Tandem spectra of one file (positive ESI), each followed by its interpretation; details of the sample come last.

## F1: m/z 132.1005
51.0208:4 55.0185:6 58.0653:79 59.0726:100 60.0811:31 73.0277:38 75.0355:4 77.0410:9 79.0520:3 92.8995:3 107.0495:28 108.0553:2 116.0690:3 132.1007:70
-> Ion C6H14NO2+, likely [M+H]+ of C6H13NO2; structure open. (p = 0.90). Elutes at 0.1 min.
Fragment ions: m/z 55.0185 C3H3O+; m/z 58.0653 C3H8N+; m/z 60.0811 C3H10N+; m/z 73.0277 C3H5O2+; m/z 132.1007 C6H14NO2+ (precursor)
Chance of each structure for C6H13NO2 [M+H]+: Beta-alanine betaine, C[N+](C)(C)CCC(=O)[O-] 56%; none of these 44%

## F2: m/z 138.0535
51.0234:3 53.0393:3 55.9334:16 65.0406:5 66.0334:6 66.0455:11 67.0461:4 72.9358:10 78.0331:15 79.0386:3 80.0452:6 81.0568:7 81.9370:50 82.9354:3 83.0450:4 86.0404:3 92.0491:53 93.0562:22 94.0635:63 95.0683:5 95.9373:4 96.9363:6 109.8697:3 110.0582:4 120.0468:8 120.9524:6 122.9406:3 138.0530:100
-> Ion formula C7H8NO2+; adduct and structure open. Class: Pyridines and derivatives. (p = 1.00). Elutes at 0.1 min.
Fragment ions: m/z 51.0234 C4H3+; m/z 53.0393 C4H5+; m/z 66.0334 C4H4N+; m/z 78.0331 C5H4N+; m/z 92.0491 C6H6N+; m/z 94.0635 C6H8N+; m/z 110.0582 C6H8NO+; m/z 138.0530 C7H8NO2+ (precursor)

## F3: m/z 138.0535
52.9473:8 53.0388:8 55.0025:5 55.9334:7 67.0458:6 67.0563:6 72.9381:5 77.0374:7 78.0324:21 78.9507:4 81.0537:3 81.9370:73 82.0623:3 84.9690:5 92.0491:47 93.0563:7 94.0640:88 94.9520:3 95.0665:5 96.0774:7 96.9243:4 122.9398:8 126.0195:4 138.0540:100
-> Ion formula C7H8NO2+; adduct and structure open. Class: Pyridines and derivatives. (p = 1.00). Elutes at 0.2 min.
Fragment ions: m/z 53.0388 C4H5+; m/z 77.0374 C6H5+; m/z 78.0324 C5H4N+; m/z 92.0491 C6H6N+; m/z 94.0640 C6H8N+; m/z 138.0540 C7H8NO2+ (precursor)

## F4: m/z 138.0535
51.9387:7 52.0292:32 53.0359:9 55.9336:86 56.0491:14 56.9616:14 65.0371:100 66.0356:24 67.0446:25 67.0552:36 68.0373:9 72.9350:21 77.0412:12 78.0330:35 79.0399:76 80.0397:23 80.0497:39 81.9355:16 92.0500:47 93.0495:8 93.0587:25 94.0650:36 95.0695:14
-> Ion formula C7H8NO2+; adduct and structure open. Class: Pyridines and derivatives. (p = 1.00). Elutes at 0.2 min.
Fragment ions: m/z 56.0491 C3H6N+; m/z 65.0371 C5H5+; m/z 67.0552 C5H7+; m/z 78.0330 C5H4N+; m/z 80.0497 C5H6N+; m/z 92.0500 C6H6N+; m/z 94.0650 C6H8N+

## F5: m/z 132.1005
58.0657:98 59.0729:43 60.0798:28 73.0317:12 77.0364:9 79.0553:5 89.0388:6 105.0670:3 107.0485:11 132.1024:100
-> Ion C6H14NO2+, likely [M+H]+ of C6H13NO2; structure open. (p = 0.90). Elutes at 0.2 min.
Fragment ions: m/z 58.0657 C3H8N+; m/z 60.0798 C3H10N+; m/z 79.0553 C6H7+; m/z 132.1024 C6H14NO2+ (precursor)
Chance of each structure for C6H13NO2 [M+H]+: Beta-alanine betaine, C[N+](C)(C)CCC(=O)[O-] 56%; none of these 44%

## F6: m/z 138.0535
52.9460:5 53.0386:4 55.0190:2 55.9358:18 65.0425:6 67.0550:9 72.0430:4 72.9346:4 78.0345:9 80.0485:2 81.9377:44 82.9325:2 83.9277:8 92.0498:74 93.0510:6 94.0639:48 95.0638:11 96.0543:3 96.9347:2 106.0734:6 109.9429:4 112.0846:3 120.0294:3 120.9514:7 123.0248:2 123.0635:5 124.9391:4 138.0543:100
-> Ion formula C7H8NO2+; adduct and structure open. Class: Pyridines and derivatives. (p = 1.00). Elutes at 0.2 min.
Fragment ions: m/z 53.0386 C4H5+; m/z 67.0550 C5H7+; m/z 72.0430 C3H6NO+; m/z 78.0345 C5H4N+; m/z 92.0498 C6H6N+; m/z 94.0639 C6H8N+; m/z 138.0543 C7H8NO2+ (precursor)

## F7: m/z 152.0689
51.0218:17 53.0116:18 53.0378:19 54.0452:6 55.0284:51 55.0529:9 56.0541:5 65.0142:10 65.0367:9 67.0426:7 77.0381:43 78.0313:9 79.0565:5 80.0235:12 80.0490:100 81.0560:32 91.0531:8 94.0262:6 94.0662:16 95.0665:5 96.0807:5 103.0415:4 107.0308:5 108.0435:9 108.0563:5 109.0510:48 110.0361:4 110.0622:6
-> Ion formula C8H10NO2+; adduct and structure open. (p = 0.92). Elutes at 0.4 min.
Fragment ions: m/z 51.0218 C4H3+; m/z 53.0378 C4H5+; m/z 55.0529 C4H7+; m/z 77.0381 C6H5+; m/z 80.0490 C5H6N+; m/z 91.0531 C7H7+; m/z 94.0662 C6H8N+; m/z 96.0807 C6H10N+; m/z 108.0435 C6H6NO+

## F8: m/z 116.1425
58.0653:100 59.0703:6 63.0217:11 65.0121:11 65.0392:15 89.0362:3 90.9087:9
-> Ion formula C7H18N+; adduct and structure open. Class: Organonitrogen compounds. (p = 1.00). Elutes at 0.4 min.
Fragment ions: m/z 58.0653 C3H8N+
Chance of each structure for C7H18N [M]+: butyl(trimethyl)azanium, CCCC[N+](C)(C)C 13%; none of these 87%

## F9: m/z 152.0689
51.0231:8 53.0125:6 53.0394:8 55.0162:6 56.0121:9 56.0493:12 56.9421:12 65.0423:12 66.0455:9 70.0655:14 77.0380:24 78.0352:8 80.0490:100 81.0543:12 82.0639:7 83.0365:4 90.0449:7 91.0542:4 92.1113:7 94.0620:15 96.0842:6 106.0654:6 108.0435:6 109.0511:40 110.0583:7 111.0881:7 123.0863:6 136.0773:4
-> Ion formula C8H10NO2+; adduct and structure open. (p = 0.92). Elutes at 0.4 min.
Fragment ions: m/z 51.0231 C4H3+; m/z 53.0394 C4H5+; m/z 55.0162 C3H3O+; m/z 56.0121 C2H2NO+; m/z 56.0493 C3H6N+; m/z 70.0655 C4H8N+; m/z 77.0380 C6H5+; m/z 78.0352 C5H4N+; m/z 80.0490 C5H6N+; m/z 82.0639 C5H8N+; m/z 91.0542 C7H7+; m/z 106.0654 C7H8N+; m/z 108.0435 C6H6NO+; m/z 110.0583 C6H8NO+

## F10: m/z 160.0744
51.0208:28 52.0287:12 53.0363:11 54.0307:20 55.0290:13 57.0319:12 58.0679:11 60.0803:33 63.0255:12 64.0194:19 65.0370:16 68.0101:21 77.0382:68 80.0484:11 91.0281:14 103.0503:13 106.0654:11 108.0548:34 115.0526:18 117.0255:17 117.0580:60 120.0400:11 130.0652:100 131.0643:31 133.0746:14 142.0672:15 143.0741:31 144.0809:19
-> Ion formula C10H10NO+; adduct and structure open. (p = 0.96). Elutes at 0.4 min.
Fragment ions: m/z 57.0319 C3H5O+; m/z 64.0194 C4H2N+; m/z 65.0370 C5H5+; m/z 77.0382 C6H5+; m/z 80.0484 C5H6N+; m/z 106.0654 C7H8N+; m/z 115.0526 C9H7+; m/z 130.0652 C9H8N+
Chance of each structure for C10H9NO [M+H]+: 1-methyl-2-quinolinone, Cn1c(=O)ccc2ccccc21 7%; quinolin-4-ylmethanol, OCc1ccnc2ccccc12 6%; none of these 87%

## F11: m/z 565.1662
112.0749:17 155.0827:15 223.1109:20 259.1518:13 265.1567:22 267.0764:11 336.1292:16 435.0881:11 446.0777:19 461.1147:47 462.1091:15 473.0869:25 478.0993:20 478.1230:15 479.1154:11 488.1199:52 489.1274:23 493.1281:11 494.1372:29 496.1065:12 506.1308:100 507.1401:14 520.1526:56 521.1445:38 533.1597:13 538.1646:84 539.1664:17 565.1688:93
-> Not annotated. Elutes at 0.5 min.

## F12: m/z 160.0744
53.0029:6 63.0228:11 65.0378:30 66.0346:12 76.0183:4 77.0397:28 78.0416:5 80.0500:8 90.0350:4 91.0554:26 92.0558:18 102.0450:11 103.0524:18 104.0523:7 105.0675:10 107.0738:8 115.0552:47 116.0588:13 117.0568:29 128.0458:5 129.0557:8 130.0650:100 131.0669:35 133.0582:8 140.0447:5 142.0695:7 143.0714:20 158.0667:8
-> Ion formula C10H10NO+; adduct and structure open. (p = 1.00). Elutes at 0.5 min.
Fragment ions: m/z 53.0029 C3HO+; m/z 63.0228 C5H3+; m/z 65.0378 C5H5+; m/z 66.0346 C4H4N+; m/z 77.0397 C6H5+; m/z 80.0500 C5H6N+; m/z 90.0350 C6H4N+; m/z 91.0554 C7H7+; m/z 103.0524 C8H7+; m/z 115.0552 C9H7+; m/z 130.0650 C9H8N+

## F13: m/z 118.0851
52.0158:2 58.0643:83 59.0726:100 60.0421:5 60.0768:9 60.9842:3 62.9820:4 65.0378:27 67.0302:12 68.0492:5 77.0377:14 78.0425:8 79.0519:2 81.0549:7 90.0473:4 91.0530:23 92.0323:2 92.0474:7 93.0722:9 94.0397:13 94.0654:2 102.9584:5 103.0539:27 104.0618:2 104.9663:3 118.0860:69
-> Ion formula C5H12NO2+; adduct and structure open. Class: Carboxylic acids and derivatives. (p = 0.96). Elutes at 0.8 min.
Fragment ions: m/z 58.0643 C3H8N+; m/z 65.0378 C5H5+; m/z 68.0492 C4H6N+; m/z 118.0860 C5H12NO2+ (precursor)

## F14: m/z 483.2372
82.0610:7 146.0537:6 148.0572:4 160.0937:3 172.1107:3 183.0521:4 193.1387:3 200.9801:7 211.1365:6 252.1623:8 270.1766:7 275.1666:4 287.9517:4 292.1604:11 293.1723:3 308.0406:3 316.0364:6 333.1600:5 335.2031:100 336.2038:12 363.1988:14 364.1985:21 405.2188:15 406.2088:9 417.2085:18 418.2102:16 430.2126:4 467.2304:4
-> Unassigned. Elutes at 0.8 min.

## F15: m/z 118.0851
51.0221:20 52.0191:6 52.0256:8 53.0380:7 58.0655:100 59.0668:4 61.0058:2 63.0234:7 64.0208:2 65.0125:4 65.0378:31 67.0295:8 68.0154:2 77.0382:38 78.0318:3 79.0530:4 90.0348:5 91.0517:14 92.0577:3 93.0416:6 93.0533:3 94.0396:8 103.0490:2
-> Ion formula C5H12NO2+; adduct and structure open. (p = 1.00). Elutes at 0.8 min.
Fragment ions: m/z 51.0221 C4H3+; m/z 52.0191 C3H2N+; m/z 53.0380 C4H5+; m/z 58.0655 C3H8N+; m/z 65.0378 C5H5+

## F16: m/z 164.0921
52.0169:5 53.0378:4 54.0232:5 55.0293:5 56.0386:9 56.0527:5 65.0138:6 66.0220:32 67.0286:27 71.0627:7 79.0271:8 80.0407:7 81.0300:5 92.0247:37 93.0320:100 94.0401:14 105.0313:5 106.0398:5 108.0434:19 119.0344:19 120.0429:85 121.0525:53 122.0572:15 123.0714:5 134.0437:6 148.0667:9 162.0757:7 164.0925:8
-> 6-dimethylaminopurine, CN(C)c1ncnc2nc[nH]c12; C7H9N5, [M+H]+. No standard was run. (p = 0.92). Elutes at 0.9 min.
Fragment ions: m/z 52.0169 C3H2N+; m/z 53.0378 C4H5+; m/z 55.0293 C2H3N2+; m/z 65.0138 C3HN2+; m/z 67.0286 C3H3N2+; m/z 92.0247 C4H2N3+; m/z 94.0401 C4H4N3+; m/z 106.0398 C5H4N3+; m/z 119.0344 C5H3N4+; m/z 164.0925 C7H10N5+ (precursor)
Chance of each structure for C7H9N5 [M+H]+: 6-dimethylaminopurine, CN(C)c1ncnc2nc[nH]c12 92%; none of these 8%

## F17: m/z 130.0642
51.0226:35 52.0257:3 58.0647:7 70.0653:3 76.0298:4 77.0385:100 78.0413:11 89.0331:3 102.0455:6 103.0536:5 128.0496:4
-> Ion formula C9H8N+; adduct and structure open. (p = 1.00). Elutes at 1.3 min.
Fragment ions: m/z 51.0226 C4H3+; m/z 77.0385 C6H5+; m/z 103.0536 C8H7+

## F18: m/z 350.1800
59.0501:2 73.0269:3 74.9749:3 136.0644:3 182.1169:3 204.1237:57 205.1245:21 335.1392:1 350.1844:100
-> Ion C16H24N5O4+, likely [M+H]+ of C16H23N5O4; structure open. (p = 0.96). Elutes at 1.3 min.
Fragment ions: m/z 182.1169 C10H16NO2+; m/z 204.1237 C10H14N5+; m/z 350.1844 C16H24N5O4+ (precursor)

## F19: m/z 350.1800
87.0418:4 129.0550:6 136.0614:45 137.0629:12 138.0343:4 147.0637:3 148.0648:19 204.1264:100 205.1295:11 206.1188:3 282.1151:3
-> Ion C16H24N5O4+, likely [M+H]+ of C16H23N5O4; structure open. (p = 0.97). Elutes at 1.3 min.
Fragment ions: m/z 129.0550 C6H9O3+

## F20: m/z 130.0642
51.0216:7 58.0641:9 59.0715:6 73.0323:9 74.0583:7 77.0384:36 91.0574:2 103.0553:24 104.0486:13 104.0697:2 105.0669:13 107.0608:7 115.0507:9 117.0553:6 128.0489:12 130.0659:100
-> Ion formula C9H8N+; adduct and structure open. (p = 0.97). Elutes at 1.3 min.
Fragment ions: m/z 51.0216 C4H3+; m/z 77.0384 C6H5+; m/z 103.0553 C8H7+; m/z 104.0486 C7H6N+; m/z 130.0659 C9H8N+ (precursor)

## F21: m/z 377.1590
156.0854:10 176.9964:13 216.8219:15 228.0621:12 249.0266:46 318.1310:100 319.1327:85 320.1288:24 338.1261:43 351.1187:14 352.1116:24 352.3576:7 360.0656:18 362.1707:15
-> Not annotated. Elutes at 1.4 min.

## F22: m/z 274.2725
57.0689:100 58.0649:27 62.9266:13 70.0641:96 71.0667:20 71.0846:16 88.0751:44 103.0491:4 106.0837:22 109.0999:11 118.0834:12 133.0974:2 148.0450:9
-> Ion formula C16H36NO2+; adduct and structure open. (p = 0.99). Elutes at 2.0 min.
Fragment ions: m/z 57.0689 C4H9+; m/z 58.0649 C3H8N+; m/z 70.0641 C4H8N+; m/z 71.0846 C5H11+; m/z 88.0751 C4H10NO+; m/z 109.0999 C8H13+
Chance of each structure: Lauryldiethanolamine, CCCCCCCCCCCCN(CCO)CCO as [M+H]+ 32%; 2-[2-ethyldecyl(2-hydroxyethyl)amino]ethanol, CCCCCCCCC(CC)CN(CCO)CCO as [M+H]+ 5%; Palmitic acid, CCCCCCCCCCCCCCCC(=O)O as [M+NH4]+ 4%; none of these 59%

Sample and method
Organism or sample type: Antarctic bacteria
Acquired on: Agilent QTOF
Sample metadata: medium: R2YE; treatment: untreated control
Study: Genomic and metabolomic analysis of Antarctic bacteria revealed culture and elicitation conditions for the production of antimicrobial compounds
